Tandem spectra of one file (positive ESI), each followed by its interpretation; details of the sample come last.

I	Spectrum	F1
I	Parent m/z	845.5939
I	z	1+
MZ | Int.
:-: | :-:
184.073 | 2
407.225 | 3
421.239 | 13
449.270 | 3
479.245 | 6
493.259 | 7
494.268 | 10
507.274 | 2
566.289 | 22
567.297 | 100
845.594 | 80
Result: No confident match or formula. tR 631 s.

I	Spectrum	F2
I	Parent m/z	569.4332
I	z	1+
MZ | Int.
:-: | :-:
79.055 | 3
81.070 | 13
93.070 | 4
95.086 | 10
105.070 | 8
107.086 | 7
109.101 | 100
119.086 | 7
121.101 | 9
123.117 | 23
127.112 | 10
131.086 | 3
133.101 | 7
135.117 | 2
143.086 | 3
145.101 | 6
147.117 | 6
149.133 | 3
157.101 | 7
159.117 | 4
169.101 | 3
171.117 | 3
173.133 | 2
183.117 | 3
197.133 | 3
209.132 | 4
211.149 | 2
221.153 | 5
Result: The ion is C40H57O2+. Class: Prenol lipids. Estimated probability 1.00. tR 633 s.
Annotated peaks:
- 81.070 C6H9+
- 93.070 C7H9+
- 95.086 C7H11+
- 105.070 C8H9+
- 107.086 C8H11+
- 109.101 C8H13+
- 119.086 C9H11+
- 121.101 C9H13+
- 123.117 C9H15+
- 127.112 C8H15O+
- 133.101 C10H13+
- 145.101 C11H13+
- 147.117 C11H15+
- 157.101 C12H13+
- 159.117 C12H15+
- 209.132 C16H17+
- 221.153 C14H21O2+

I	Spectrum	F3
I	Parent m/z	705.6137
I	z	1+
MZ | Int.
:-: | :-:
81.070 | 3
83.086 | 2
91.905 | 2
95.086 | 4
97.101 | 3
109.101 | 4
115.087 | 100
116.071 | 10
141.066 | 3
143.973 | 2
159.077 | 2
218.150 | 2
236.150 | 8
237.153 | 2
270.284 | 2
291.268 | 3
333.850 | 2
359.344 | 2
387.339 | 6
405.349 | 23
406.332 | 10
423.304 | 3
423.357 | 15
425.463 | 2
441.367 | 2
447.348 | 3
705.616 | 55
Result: C43H81N2O5+; most likely C43H80N2O5 as [M+H]+. No structure assigned. Estimated probability 0.95. tR 633 s.
Annotated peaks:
- 95.086 C7H11+
- 115.087 C5H11N2O+
- 116.071 C5H10NO2+
- 236.150 C10H22NO5+
- 387.339 C25H43N2O+
- 405.349 C25H45N2O2+
- 406.332 C25H44NO3+
- 423.357 C25H47N2O3+
- 705.616 precursor
Chance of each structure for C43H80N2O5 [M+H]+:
- CCCCCCCCC=CCCCCCCCC(=O)OC(CCCCCCCC=CCCCCCCCC)CC(=O)NC(CCCN)C(=O)O (in silico) 19%
- CCCCCCCCC=CCCCCCCCC(=O)OC(C=CCCCCCCCC)CCCCCCCCC(=O)NC(CCCN)C(=O)O 6%
- other 75%

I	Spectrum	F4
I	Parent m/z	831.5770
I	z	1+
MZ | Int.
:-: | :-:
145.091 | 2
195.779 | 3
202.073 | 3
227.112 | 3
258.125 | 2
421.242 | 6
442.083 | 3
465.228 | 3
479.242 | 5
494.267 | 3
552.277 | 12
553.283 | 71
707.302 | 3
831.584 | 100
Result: Unknown. tR 634 s.

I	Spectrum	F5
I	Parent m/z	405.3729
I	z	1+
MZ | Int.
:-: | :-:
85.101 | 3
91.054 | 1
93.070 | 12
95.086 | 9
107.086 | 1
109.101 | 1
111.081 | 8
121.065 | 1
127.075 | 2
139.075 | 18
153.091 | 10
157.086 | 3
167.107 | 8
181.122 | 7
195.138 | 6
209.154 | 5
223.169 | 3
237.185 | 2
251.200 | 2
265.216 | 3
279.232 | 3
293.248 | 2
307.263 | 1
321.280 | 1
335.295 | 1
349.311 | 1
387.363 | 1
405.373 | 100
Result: Precursor ion composition C27H49O2+; no structure assigned. tR 639 s.
Annotated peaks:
- 85.101 C6H13+
- 91.054 C7H7+
- 93.070 C7H9+
- 95.086 C7H11+
- 107.086 C8H11+
- 111.081 C7H11O+
- 121.065 C8H9O+
- 127.075 C7H11O2+
- 139.075 C8H11O2+
- 153.091 C9H13O2+
- 167.107 C10H15O2+
- 181.122 C11H17O2+
- 195.138 C12H19O2+
- 209.154 C13H21O2+
- 223.169 C14H23O2+
- 237.185 C15H25O2+
- 251.200 C16H27O2+
- 265.216 C17H29O2+
- 279.232 C18H31O2+
- 293.248 C19H33O2+
- 307.263 C20H35O2+
- 321.280 C21H37O2+
- 335.295 C22H39O2+
- 349.311 C23H41O2+
- 387.363 C27H47O+
- 405.373 precursor

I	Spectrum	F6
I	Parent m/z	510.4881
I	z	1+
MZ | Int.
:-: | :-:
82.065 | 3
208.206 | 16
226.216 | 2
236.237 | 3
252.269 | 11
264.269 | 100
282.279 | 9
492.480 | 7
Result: Level 3: Cer 18:1;O2/14:0 | C32H63NO3 | [M+H]+. tR 643 s.
Annotated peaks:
- 208.206 C14H26N+
- 252.269 C17H34N+
- 264.269 C18H34N+
- 282.279 C18H36NO+
- 492.480 C32H62NO2+

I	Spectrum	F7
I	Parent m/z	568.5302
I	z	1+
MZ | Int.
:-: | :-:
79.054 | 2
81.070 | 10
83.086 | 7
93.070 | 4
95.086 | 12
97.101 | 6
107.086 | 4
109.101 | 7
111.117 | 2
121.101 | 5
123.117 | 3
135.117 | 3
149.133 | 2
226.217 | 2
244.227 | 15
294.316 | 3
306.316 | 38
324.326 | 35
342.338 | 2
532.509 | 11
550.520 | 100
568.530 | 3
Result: [M+H]+ of Cer 35:1;O3, C35H69NO4. Estimated probability 0.98. tR 652 s.
Annotated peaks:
- 81.070 C6H9+
- 83.086 C6H11+
- 93.070 C7H9+
- 95.086 C7H11+
- 97.101 C7H13+
- 107.086 C8H11+
- 109.101 C8H13+
- 121.101 C9H13+
- 244.227 C14H30NO2+
- 306.316 C21H40N+
- 324.326 C21H42NO+
- 532.509 C35H66NO2+
- 550.520 C35H68NO3+
- 568.530 precursor

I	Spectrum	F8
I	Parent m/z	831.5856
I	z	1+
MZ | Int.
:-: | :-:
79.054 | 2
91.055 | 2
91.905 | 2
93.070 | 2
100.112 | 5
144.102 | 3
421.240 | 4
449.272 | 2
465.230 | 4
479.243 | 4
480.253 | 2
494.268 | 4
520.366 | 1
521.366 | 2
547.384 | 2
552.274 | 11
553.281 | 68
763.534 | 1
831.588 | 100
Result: No annotation. tR 655 s.

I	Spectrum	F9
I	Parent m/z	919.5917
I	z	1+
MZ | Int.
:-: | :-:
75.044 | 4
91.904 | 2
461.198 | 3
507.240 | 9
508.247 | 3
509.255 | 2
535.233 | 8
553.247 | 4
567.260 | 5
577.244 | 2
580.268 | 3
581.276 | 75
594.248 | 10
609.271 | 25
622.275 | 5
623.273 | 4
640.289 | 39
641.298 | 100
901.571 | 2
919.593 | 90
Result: Unassigned. tR 657 s.

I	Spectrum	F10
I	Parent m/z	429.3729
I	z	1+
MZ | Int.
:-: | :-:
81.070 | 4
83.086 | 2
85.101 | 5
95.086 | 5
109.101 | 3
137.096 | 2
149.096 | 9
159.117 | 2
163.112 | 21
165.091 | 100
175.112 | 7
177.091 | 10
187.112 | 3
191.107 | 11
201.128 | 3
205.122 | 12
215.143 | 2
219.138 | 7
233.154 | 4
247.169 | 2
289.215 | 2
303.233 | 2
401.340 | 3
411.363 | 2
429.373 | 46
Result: The ion is C29H49O2+. Class: Prenol lipids. Estimated probability 0.99. tR 662 s.
Annotated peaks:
- 85.101 C6H13+
- 95.086 C7H11+
- 149.096 C10H13O+
- 163.112 C11H15O+
- 165.091 C10H13O2+
- 175.112 C12H15O+
- 177.091 C11H13O2+
- 191.107 C12H15O2+
- 205.122 C13H17O2+
- 219.138 C14H19O2+
- 429.373 precursor

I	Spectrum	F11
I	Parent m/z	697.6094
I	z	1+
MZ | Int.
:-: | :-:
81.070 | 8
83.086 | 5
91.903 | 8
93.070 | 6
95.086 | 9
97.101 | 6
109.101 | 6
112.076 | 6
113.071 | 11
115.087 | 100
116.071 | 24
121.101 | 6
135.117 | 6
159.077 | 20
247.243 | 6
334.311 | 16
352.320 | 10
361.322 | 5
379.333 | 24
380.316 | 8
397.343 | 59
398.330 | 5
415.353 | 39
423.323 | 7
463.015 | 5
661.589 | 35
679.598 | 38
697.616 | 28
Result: C41H81N2O6+; most likely C41H80N2O6 as [M+H]+. No structure assigned. Estimated probability 0.99. tR 667 s.
Annotated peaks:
- 81.070 C6H9+
- 83.086 C6H11+
- 93.070 C7H9+
- 95.086 C7H11+
- 97.101 C7H13+
- 109.101 C8H13+
- 112.076 C6H10NO+
- 113.071 C5H9N2O+
- 115.087 C5H11N2O+
- 116.071 C5H10NO2+
- 121.101 C9H13+
- 135.117 C10H15+
- 159.077 C6H11N2O3+
- 247.243 C18H31+
- 334.311 C22H40NO+
- 352.320 C22H42NO2+
- 361.322 C23H41N2O+
- 379.333 C23H43N2O2+
- 380.316 C23H42NO3+
- 397.343 C23H45N2O3+
- 415.353 C23H47N2O4+
- 661.589 C41H77N2O4+
- 679.598 C41H79N2O5+
- 697.616 precursor
Chance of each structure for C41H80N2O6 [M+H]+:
- CCCCCCCCCCCCCCCC(O)CC(=O)OC(CCCCCCCCCCCCCCC)CC(=O)NC(CCCN)C(=O)O 27%
- CCCCCCCCCCCCCCCC(O)CC(=O)NCCCC(NC(=O)CC(O)CCCCCCCCCCCCCCC)C(=O)O (in silico) 7%
- CC(C)CCCCCCCCCCCCC(O)CC(=O)NCCCC(NC(=O)CC(O)CCCCCCCCCCCCC(C)C)C(=O)O (in silico) 4%
- other 62%

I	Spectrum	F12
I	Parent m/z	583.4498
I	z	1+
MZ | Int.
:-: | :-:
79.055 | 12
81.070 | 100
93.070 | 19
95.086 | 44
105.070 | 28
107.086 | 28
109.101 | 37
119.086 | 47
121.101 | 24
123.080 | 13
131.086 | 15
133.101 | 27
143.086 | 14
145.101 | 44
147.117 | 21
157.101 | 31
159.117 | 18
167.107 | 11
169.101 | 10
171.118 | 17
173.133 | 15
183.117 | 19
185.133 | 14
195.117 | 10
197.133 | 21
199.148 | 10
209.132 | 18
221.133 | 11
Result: Level 4: C41H58O2 | [M+H]+. tR 671 s.
Annotated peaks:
- 79.055 C6H7+
- 81.070 C6H9+
- 93.070 C7H9+
- 95.086 C7H11+
- 105.070 C8H9+
- 107.086 C8H11+
- 109.101 C8H13+
- 119.086 C9H11+
- 121.101 C9H13+
- 123.080 C8H11O+
- 131.086 C10H11+
- 133.101 C10H13+
- 143.086 C11H11+
- 145.101 C11H13+
- 147.117 C11H15+
- 157.101 C12H13+
- 159.117 C12H15+
- 167.107 C10H15O2+
- 169.101 C13H13+
- 171.118 C13H15+
- 173.133 C13H17+
- 183.117 C14H15+
- 185.133 C14H17+
- 195.117 C15H15+
- 197.133 C15H17+
- 199.148 C15H19+
- 209.132 C16H17+
- 221.133 C17H17+

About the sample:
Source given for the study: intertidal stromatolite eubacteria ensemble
Acquired on: Q Exactive
Preparation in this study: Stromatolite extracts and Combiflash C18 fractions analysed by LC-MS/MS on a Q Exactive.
Material: stromatolite
Flag: 7
Setting: intertidal pool
Data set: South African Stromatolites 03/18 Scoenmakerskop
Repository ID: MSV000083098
